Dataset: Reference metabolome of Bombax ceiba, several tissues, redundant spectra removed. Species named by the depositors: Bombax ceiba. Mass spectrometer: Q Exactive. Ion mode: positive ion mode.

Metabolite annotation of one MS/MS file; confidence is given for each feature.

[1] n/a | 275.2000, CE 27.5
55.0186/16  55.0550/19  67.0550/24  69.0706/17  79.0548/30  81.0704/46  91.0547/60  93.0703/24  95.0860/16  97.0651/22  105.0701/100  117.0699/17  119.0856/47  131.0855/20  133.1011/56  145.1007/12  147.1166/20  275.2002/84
Ion formula C18H27O2+; adduct and structure open. Likely class: Fatty Acyls. Estimated probability 1.00.
Fragment ions: 55.0186: C3H3O+; 55.0550: C4H7+; 67.0550: C5H7+; 69.0706: C5H9+; 79.0548: C6H7+; 81.0704: C6H9+; 91.0547: C7H7+; 93.0703: C7H9+; 95.0860: C7H11+; 97.0651: C6H9O+; 105.0701: C8H9+; 117.0699: C9H9+; 119.0856: C9H11+; 131.0855: C10H11+; 133.1011: C10H13+; 145.1007: C11H13+; 147.1166: C11H15+; 275.2002: C18H27O2+ (precursor)

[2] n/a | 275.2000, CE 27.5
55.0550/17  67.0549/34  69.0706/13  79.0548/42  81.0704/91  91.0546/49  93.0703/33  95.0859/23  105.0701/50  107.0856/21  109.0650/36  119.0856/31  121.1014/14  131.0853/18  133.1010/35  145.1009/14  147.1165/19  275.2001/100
Ion formula C18H27O2+; adduct and structure open. Likely class: Fatty Acyls. Estimated probability 1.00.
Fragment ions: 55.0550: C4H7+; 67.0549: C5H7+; 69.0706: C5H9+; 79.0548: C6H7+; 81.0704: C6H9+; 91.0546: C7H7+; 93.0703: C7H9+; 95.0859: C7H11+; 105.0701: C8H9+; 107.0856: C8H11+; 109.0650: C7H9O+; 119.0856: C9H11+; 121.1014: C9H13+; 131.0853: C10H11+; 133.1010: C10H13+; 145.1009: C11H13+; 147.1165: C11H15+; 275.2001: C18H27O2+ (precursor)

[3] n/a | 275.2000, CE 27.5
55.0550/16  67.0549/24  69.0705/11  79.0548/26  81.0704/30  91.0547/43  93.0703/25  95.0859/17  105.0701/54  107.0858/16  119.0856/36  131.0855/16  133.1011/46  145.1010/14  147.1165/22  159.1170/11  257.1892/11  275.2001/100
Ion formula C18H27O2+; adduct and structure open. Likely class: Fatty Acyls. Estimated probability 1.00.
Fragment ions: 55.0550: C4H7+; 67.0549: C5H7+; 69.0705: C5H9+; 79.0548: C6H7+; 81.0704: C6H9+; 91.0547: C7H7+; 93.0703: C7H9+; 95.0859: C7H11+; 105.0701: C8H9+; 107.0858: C8H11+; 119.0856: C9H11+; 131.0855: C10H11+; 133.1011: C10H13+; 145.1010: C11H13+; 147.1165: C11H15+; 159.1170: C12H15+; 275.2001: C18H27O2+ (precursor)

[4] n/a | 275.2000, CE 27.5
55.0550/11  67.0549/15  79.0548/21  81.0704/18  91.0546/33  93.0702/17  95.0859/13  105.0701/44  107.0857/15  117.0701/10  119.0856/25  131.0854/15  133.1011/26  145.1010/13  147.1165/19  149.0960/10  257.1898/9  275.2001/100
Ion formula C18H27O2+; adduct and structure open. Likely class: Fatty Acyls. Estimated probability 1.00.
Fragment ions: 55.0550: C4H7+; 67.0549: C5H7+; 79.0548: C6H7+; 81.0704: C6H9+; 91.0546: C7H7+; 93.0702: C7H9+; 95.0859: C7H11+; 105.0701: C8H9+; 107.0857: C8H11+; 117.0701: C9H9+; 119.0856: C9H11+; 131.0854: C10H11+; 133.1011: C10H13+; 145.1010: C11H13+; 147.1165: C11H15+; 149.0960: C10H13O+; 257.1898: C18H25O+; 275.2001: C18H27O2+ (precursor)

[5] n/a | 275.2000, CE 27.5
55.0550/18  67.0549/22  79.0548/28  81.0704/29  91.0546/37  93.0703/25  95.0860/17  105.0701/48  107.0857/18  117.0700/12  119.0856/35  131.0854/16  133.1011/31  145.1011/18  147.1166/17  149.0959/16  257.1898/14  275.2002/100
Ion formula C18H27O2+; adduct and structure open. Likely class: Fatty Acyls. Estimated probability 1.00.
Fragment ions: 55.0550: C4H7+; 67.0549: C5H7+; 79.0548: C6H7+; 81.0704: C6H9+; 91.0546: C7H7+; 93.0703: C7H9+; 95.0860: C7H11+; 105.0701: C8H9+; 107.0857: C8H11+; 117.0700: C9H9+; 119.0856: C9H11+; 131.0854: C10H11+; 133.1011: C10H13+; 145.1011: C11H13+; 147.1166: C11H15+; 149.0959: C10H13O+; 257.1898: C18H25O+; 275.2002: C18H27O2+ (precursor)

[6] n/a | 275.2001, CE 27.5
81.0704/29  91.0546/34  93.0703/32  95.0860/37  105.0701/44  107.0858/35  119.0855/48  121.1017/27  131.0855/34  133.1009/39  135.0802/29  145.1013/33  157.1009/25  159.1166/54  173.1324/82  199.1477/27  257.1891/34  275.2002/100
Formula only (level 4): ion C18H27O2+; adduct uncertain.
Fragment ions: 81.0704: C6H9+; 91.0546: C7H7+; 93.0703: C7H9+; 95.0860: C7H11+; 105.0701: C8H9+; 107.0858: C8H11+; 119.0855: C9H11+; 121.1017: C9H13+; 131.0855: C10H11+; 133.1009: C10H13+; 135.0802: C9H11O+; 145.1013: C11H13+; 157.1009: C12H13+; 159.1166: C12H15+; 173.1324: C13H17+; 199.1477: C15H19+; 275.2002: C18H27O2+ (precursor)

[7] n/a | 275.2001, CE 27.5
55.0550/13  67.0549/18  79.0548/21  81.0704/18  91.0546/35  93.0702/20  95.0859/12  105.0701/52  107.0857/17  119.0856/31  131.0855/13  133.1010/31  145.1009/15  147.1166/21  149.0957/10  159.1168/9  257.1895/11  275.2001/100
Ion formula C18H27O2+; adduct and structure open. Likely class: Fatty Acyls. Estimated probability 1.00.
Fragment ions: 55.0550: C4H7+; 67.0549: C5H7+; 79.0548: C6H7+; 81.0704: C6H9+; 91.0546: C7H7+; 93.0702: C7H9+; 95.0859: C7H11+; 105.0701: C8H9+; 107.0857: C8H11+; 119.0856: C9H11+; 131.0855: C10H11+; 133.1010: C10H13+; 145.1009: C11H13+; 147.1166: C11H15+; 149.0957: C10H13O+; 159.1168: C12H15+; 257.1895: C18H25O+; 275.2001: C18H27O2+ (precursor)

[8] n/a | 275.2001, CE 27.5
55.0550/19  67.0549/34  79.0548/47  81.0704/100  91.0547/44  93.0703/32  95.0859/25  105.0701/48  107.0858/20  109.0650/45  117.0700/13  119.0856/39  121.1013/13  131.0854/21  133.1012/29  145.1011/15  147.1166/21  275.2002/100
Ion formula C18H27O2+; adduct and structure open. Likely class: Fatty Acyls. Estimated probability 1.00.
Fragment ions: 55.0550: C4H7+; 67.0549: C5H7+; 79.0548: C6H7+; 81.0704: C6H9+; 91.0547: C7H7+; 93.0703: C7H9+; 95.0859: C7H11+; 105.0701: C8H9+; 107.0858: C8H11+; 109.0650: C7H9O+; 117.0700: C9H9+; 119.0856: C9H11+; 121.1013: C9H13+; 131.0854: C10H11+; 133.1012: C10H13+; 145.1011: C11H13+; 147.1166: C11H15+; 275.2002: C18H27O2+ (precursor)

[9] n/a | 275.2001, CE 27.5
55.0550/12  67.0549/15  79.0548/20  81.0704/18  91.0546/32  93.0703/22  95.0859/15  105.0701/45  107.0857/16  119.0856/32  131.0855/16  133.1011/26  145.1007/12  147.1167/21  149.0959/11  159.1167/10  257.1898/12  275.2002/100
Ion formula C18H27O2+; adduct and structure open. Likely class: Fatty Acyls. Estimated probability 1.00.
Fragment ions: 55.0550: C4H7+; 67.0549: C5H7+; 79.0548: C6H7+; 81.0704: C6H9+; 91.0546: C7H7+; 93.0703: C7H9+; 95.0859: C7H11+; 105.0701: C8H9+; 107.0857: C8H11+; 119.0856: C9H11+; 131.0855: C10H11+; 133.1011: C10H13+; 145.1007: C11H13+; 147.1167: C11H15+; 149.0959: C10H13O+; 159.1167: C12H15+; 257.1898: C18H25O+; 275.2002: C18H27O2+ (precursor)

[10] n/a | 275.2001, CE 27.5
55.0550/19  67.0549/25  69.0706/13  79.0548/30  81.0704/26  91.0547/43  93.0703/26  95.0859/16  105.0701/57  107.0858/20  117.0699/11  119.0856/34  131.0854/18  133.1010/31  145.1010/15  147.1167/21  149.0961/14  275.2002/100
Ion formula C18H27O2+; adduct and structure open. Likely class: Fatty Acyls. Estimated probability 1.00.
Fragment ions: 55.0550: C4H7+; 67.0549: C5H7+; 69.0706: C5H9+; 79.0548: C6H7+; 81.0704: C6H9+; 91.0547: C7H7+; 93.0703: C7H9+; 95.0859: C7H11+; 105.0701: C8H9+; 107.0858: C8H11+; 117.0699: C9H9+; 119.0856: C9H11+; 131.0854: C10H11+; 133.1010: C10H13+; 145.1010: C11H13+; 147.1167: C11H15+; 149.0961: C10H13O+; 275.2002: C18H27O2+ (precursor)

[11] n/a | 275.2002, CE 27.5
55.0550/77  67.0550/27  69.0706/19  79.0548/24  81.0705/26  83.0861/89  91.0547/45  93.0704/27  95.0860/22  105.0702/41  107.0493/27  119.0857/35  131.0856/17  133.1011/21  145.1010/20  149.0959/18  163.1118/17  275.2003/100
Ion formula C18H27O2+; adduct and structure open. Likely class: Fatty Acyls. Estimated probability 1.00.
Fragment ions: 55.0550: C4H7+; 67.0550: C5H7+; 69.0706: C5H9+; 79.0548: C6H7+; 81.0705: C6H9+; 83.0861: C6H11+; 91.0547: C7H7+; 93.0704: C7H9+; 95.0860: C7H11+; 105.0702: C8H9+; 107.0493: C7H7O+; 119.0857: C9H11+; 131.0856: C10H11+; 133.1011: C10H13+; 145.1010: C11H13+; 149.0959: C10H13O+; 163.1118: C11H15O+; 275.2003: C18H27O2+ (precursor)

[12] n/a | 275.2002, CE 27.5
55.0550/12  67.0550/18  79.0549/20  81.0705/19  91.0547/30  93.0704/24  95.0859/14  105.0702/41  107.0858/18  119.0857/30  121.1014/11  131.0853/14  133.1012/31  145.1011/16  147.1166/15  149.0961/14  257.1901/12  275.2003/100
Ion formula C18H27O2+; adduct and structure open. Likely class: Fatty Acyls. Estimated probability 1.00.
Fragment ions: 55.0550: C4H7+; 67.0550: C5H7+; 79.0549: C6H7+; 81.0705: C6H9+; 91.0547: C7H7+; 93.0704: C7H9+; 95.0859: C7H11+; 105.0702: C8H9+; 107.0858: C8H11+; 119.0857: C9H11+; 121.1014: C9H13+; 131.0853: C10H11+; 133.1012: C10H13+; 145.1011: C11H13+; 147.1166: C11H15+; 149.0961: C10H13O+; 257.1901: C18H25O+; 275.2003: C18H27O2+ (precursor)

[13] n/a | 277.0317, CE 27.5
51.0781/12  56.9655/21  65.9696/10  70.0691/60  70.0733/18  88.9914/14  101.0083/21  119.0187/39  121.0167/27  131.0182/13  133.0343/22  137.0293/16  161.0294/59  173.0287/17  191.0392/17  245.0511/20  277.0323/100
Not annotated.

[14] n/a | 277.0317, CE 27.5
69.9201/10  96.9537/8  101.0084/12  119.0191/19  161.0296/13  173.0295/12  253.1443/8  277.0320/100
No annotation.

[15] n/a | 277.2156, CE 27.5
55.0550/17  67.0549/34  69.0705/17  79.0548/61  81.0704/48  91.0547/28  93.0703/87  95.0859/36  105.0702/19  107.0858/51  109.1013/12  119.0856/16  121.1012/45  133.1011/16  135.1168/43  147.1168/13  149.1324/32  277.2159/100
Ion formula C18H29O2+; adduct and structure open. Estimated probability 1.00.
Fragment ions: 55.0550: C4H7+; 67.0549: C5H7+; 69.0705: C5H9+; 79.0548: C6H7+; 81.0704: C6H9+; 91.0547: C7H7+; 93.0703: C7H9+; 95.0859: C7H11+; 105.0702: C8H9+; 107.0858: C8H11+; 109.1013: C8H13+; 119.0856: C9H11+; 121.1012: C9H13+; 133.1011: C10H13+; 135.1168: C10H15+; 147.1168: C11H15+; 149.1324: C11H17+; 277.2159: C18H29O2+ (precursor)

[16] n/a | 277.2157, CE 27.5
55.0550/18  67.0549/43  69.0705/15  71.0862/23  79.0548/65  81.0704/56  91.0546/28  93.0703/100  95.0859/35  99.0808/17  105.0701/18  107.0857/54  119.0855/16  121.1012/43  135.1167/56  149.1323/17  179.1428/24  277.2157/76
Ion formula C18H29O2+; adduct and structure open. Estimated probability 1.00.
Fragment ions: 55.0550: C4H7+; 67.0549: C5H7+; 69.0705: C5H9+; 71.0862: C5H11+; 79.0548: C6H7+; 81.0704: C6H9+; 91.0546: C7H7+; 93.0703: C7H9+; 95.0859: C7H11+; 99.0808: C6H11O+; 105.0701: C8H9+; 107.0857: C8H11+; 119.0855: C9H11+; 121.1012: C9H13+; 135.1167: C10H15+; 149.1323: C11H17+; 179.1428: C12H19O+; 277.2157: C18H29O2+ (precursor)

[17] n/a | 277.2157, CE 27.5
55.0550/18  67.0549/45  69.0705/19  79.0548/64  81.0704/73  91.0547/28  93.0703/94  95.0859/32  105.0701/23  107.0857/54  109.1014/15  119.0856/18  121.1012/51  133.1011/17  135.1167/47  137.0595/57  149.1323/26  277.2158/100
Ion formula C18H29O2+; adduct and structure open. Likely class: Fatty Acyls. Estimated probability 1.00.
Fragment ions: 55.0550: C4H7+; 67.0549: C5H7+; 69.0705: C5H9+; 79.0548: C6H7+; 81.0704: C6H9+; 91.0547: C7H7+; 93.0703: C7H9+; 95.0859: C7H11+; 105.0701: C8H9+; 107.0857: C8H11+; 109.1014: C8H13+; 119.0856: C9H11+; 121.1012: C9H13+; 133.1011: C10H13+; 135.1167: C10H15+; 137.0595: C8H9O2+; 149.1323: C11H17+; 277.2158: C18H29O2+ (precursor)

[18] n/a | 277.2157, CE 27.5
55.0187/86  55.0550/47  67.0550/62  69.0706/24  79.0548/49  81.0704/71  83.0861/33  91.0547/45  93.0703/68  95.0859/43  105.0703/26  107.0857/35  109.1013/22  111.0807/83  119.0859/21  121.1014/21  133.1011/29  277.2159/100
Ion formula C18H29O2+; adduct and structure open. Estimated probability 1.00.
Fragment ions: 55.0187: C3H3O+; 55.0550: C4H7+; 67.0550: C5H7+; 69.0706: C5H9+; 79.0548: C6H7+; 81.0704: C6H9+; 83.0861: C6H11+; 91.0547: C7H7+; 93.0703: C7H9+; 95.0859: C7H11+; 105.0703: C8H9+; 107.0857: C8H11+; 109.1013: C8H13+; 111.0807: C7H11O+; 119.0859: C9H11+; 121.1014: C9H13+; 133.1011: C10H13+; 277.2159: C18H29O2+ (precursor)

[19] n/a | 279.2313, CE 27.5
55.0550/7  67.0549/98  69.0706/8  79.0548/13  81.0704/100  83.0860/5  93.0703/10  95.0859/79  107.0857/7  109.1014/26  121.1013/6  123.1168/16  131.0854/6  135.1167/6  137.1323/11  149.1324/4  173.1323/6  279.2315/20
Ion formula C18H31O2+; adduct and structure open. Likely class: Fatty Acyls. Estimated probability 1.00.
Fragment ions: 55.0550: C4H7+; 67.0549: C5H7+; 69.0706: C5H9+; 79.0548: C6H7+; 81.0704: C6H9+; 83.0860: C6H11+; 93.0703: C7H9+; 95.0859: C7H11+; 107.0857: C8H11+; 109.1014: C8H13+; 121.1013: C9H13+; 123.1168: C9H15+; 131.0854: C10H11+; 135.1167: C10H15+; 137.1323: C10H17+; 279.2315: C18H31O2+ (precursor)

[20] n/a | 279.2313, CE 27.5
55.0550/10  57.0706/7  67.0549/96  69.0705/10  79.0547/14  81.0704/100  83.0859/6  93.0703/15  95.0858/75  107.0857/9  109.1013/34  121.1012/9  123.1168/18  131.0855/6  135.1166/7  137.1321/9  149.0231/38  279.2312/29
Ion formula C18H31O2+; adduct and structure open. Likely class: Fatty Acyls. Estimated probability 1.00.
Fragment ions: 55.0550: C4H7+; 57.0706: C4H9+; 67.0549: C5H7+; 69.0705: C5H9+; 79.0547: C6H7+; 81.0704: C6H9+; 83.0859: C6H11+; 93.0703: C7H9+; 95.0858: C7H11+; 107.0857: C8H11+; 109.1013: C8H13+; 121.1012: C9H13+; 123.1168: C9H15+; 131.0855: C10H11+; 135.1166: C10H15+; 137.1321: C10H17+; 279.2312: C18H31O2+ (precursor)

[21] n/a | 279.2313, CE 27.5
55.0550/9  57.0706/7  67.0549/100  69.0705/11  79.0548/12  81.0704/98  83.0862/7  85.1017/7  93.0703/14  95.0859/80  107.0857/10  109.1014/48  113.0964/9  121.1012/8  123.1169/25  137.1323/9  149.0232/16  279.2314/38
Ion formula C18H31O2+; adduct and structure open. Likely class: Fatty Acyls. Estimated probability 1.00.
Fragment ions: 55.0550: C4H7+; 57.0706: C4H9+; 67.0549: C5H7+; 69.0705: C5H9+; 79.0548: C6H7+; 81.0704: C6H9+; 83.0862: C6H11+; 85.1017: C6H13+; 93.0703: C7H9+; 95.0859: C7H11+; 107.0857: C8H11+; 109.1014: C8H13+; 113.0964: C7H13O+; 121.1012: C9H13+; 123.1169: C9H15+; 137.1323: C10H17+; 279.2314: C18H31O2+ (precursor)

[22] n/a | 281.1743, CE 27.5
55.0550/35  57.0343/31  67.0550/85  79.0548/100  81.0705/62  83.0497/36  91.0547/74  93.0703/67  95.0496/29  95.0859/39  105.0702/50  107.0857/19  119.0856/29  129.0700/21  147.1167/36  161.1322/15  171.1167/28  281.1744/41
Ion formula C16H25O4+; adduct and structure open. Estimated probability 1.00.
Fragment ions: 55.0550: C4H7+; 57.0343: C3H5O+; 67.0550: C5H7+; 79.0548: C6H7+; 81.0705: C6H9+; 83.0497: C5H7O+; 91.0547: C7H7+; 93.0703: C7H9+; 95.0496: C6H7O+; 95.0859: C7H11+; 105.0702: C8H9+; 107.0857: C8H11+; 119.0856: C9H11+; 129.0700: C10H9+; 147.1167: C11H15+; 161.1322: C12H17+; 171.1167: C13H15+; 281.1744: C16H25O4+ (precursor)

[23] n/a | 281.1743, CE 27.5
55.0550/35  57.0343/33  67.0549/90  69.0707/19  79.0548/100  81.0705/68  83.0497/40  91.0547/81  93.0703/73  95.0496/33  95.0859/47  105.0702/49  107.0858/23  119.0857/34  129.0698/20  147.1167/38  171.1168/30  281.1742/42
Ion formula C16H25O4+; adduct and structure open. Estimated probability 1.00.
Fragment ions: 55.0550: C4H7+; 57.0343: C3H5O+; 67.0549: C5H7+; 69.0707: C5H9+; 79.0548: C6H7+; 81.0705: C6H9+; 83.0497: C5H7O+; 91.0547: C7H7+; 93.0703: C7H9+; 95.0496: C6H7O+; 95.0859: C7H11+; 105.0702: C8H9+; 107.0858: C8H11+; 119.0857: C9H11+; 129.0698: C10H9+; 147.1167: C11H15+; 171.1168: C13H15+; 281.1742: C16H25O4+ (precursor)

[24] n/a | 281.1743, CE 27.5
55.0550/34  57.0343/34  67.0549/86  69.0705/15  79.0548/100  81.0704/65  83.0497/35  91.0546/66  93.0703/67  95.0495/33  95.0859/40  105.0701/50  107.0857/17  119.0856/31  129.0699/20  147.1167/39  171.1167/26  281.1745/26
Ion formula C16H25O4+; adduct and structure open. Estimated probability 1.00.
Fragment ions: 55.0550: C4H7+; 57.0343: C3H5O+; 67.0549: C5H7+; 69.0705: C5H9+; 79.0548: C6H7+; 81.0704: C6H9+; 83.0497: C5H7O+; 91.0546: C7H7+; 93.0703: C7H9+; 95.0495: C6H7O+; 95.0859: C7H11+; 105.0701: C8H9+; 107.0857: C8H11+; 119.0856: C9H11+; 129.0699: C10H9+; 147.1167: C11H15+; 171.1167: C13H15+; 281.1745: C16H25O4+ (precursor)

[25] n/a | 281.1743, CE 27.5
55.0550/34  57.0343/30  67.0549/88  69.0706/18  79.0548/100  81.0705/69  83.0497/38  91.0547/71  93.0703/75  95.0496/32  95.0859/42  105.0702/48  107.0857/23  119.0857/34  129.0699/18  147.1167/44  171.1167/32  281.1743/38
Ion formula C16H25O4+; adduct and structure open. Estimated probability 1.00.
Fragment ions: 55.0550: C4H7+; 57.0343: C3H5O+; 67.0549: C5H7+; 69.0706: C5H9+; 79.0548: C6H7+; 81.0705: C6H9+; 83.0497: C5H7O+; 91.0547: C7H7+; 93.0703: C7H9+; 95.0496: C6H7O+; 95.0859: C7H11+; 105.0702: C8H9+; 107.0857: C8H11+; 119.0857: C9H11+; 129.0699: C10H9+; 147.1167: C11H15+; 171.1167: C13H15+; 281.1743: C16H25O4+ (precursor)

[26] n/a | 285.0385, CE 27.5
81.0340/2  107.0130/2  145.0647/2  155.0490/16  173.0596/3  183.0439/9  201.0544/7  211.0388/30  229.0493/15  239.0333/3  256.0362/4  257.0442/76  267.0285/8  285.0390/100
Likely formula C15H8O6 ([M+H]+, ion C15H9O6+). Estimated probability 0.85.
Fragment ions: 155.0490: C11H7O+; 183.0439: C12H7O2+; 201.0544: C12H9O3+; 211.0388: C13H7O3+; 229.0493: C13H9O4+; 257.0442: C14H9O5+; 285.0390: C15H9O6+ (precursor)

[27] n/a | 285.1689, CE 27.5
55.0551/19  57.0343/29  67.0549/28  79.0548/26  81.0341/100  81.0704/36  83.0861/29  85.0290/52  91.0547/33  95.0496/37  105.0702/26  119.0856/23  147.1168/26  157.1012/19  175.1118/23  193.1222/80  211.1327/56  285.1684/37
Likely formula C15H24O5 ([M+H]+, ion C15H25O5+). Likely class: Fatty Acyls. Estimated probability 0.73.
Possible structures for C15H24O5 [M+H]+ (probability): O=C(CCCCCCCc1ccco1)OCC(O)CO (in silico): 0.11; CCC=CCC1C(=O)CCC1CC(=O)OCC(O)CO: 0.10; none of these: 0.79
Fragment ions: 55.0551: C4H7+; 57.0343: C3H5O+; 67.0549: C5H7+; 79.0548: C6H7+; 81.0341: C5H5O+; 81.0704: C6H9+; 83.0861: C6H11+; 85.0290: C4H5O2+; 91.0547: C7H7+; 95.0496: C6H7O+; 105.0702: C8H9+; 119.0856: C9H11+; 147.1168: C11H15+; 157.1012: C12H13+; 175.1118: C12H15O+; 193.1222: C12H17O2+; 211.1327: C12H19O3+; 285.1684: C15H25O5+ (precursor)

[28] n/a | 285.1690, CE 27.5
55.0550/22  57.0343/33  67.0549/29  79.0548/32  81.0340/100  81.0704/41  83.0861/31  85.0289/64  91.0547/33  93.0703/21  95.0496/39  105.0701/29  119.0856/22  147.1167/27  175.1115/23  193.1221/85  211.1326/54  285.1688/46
Likely formula C15H24O5 ([M+H]+, ion C15H25O5+). Likely class: Fatty Acyls. Estimated probability 0.73.
Possible structures for C15H24O5 [M+H]+ (probability): O=C(CCCCCCCc1ccco1)OCC(O)CO (in silico): 0.11; CCC=CCC1C(=O)CCC1CC(=O)OCC(O)CO: 0.10; none of these: 0.79
Fragment ions: 55.0550: C4H7+; 57.0343: C3H5O+; 67.0549: C5H7+; 79.0548: C6H7+; 81.0340: C5H5O+; 81.0704: C6H9+; 83.0861: C6H11+; 85.0289: C4H5O2+; 91.0547: C7H7+; 93.0703: C7H9+; 95.0496: C6H7O+; 105.0701: C8H9+; 119.0856: C9H11+; 147.1167: C11H15+; 175.1115: C12H15O+; 193.1221: C12H17O2+; 211.1326: C12H19O3+; 285.1688: C15H25O5+ (precursor)

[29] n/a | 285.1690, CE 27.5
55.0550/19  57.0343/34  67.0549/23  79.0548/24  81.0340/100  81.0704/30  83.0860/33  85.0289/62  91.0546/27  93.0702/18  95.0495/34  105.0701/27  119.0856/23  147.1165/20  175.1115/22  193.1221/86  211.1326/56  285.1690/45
Likely formula C15H24O5 ([M+H]+, ion C15H25O5+). Likely class: Fatty Acyls. Estimated probability 0.73.
Possible structures for C15H24O5 [M+H]+ (probability): O=C(CCCCCCCc1ccco1)OCC(O)CO (in silico): 0.11; CCC=CCC1C(=O)CCC1CC(=O)OCC(O)CO: 0.10; none of these: 0.79
Fragment ions: 55.0550: C4H7+; 57.0343: C3H5O+; 67.0549: C5H7+; 79.0548: C6H7+; 81.0340: C5H5O+; 81.0704: C6H9+; 83.0860: C6H11+; 85.0289: C4H5O2+; 91.0546: C7H7+; 93.0702: C7H9+; 95.0495: C6H7O+; 105.0701: C8H9+; 119.0856: C9H11+; 147.1165: C11H15+; 175.1115: C12H15O+; 193.1221: C12H17O2+; 211.1326: C12H19O3+; 285.1690: C15H25O5+ (precursor)
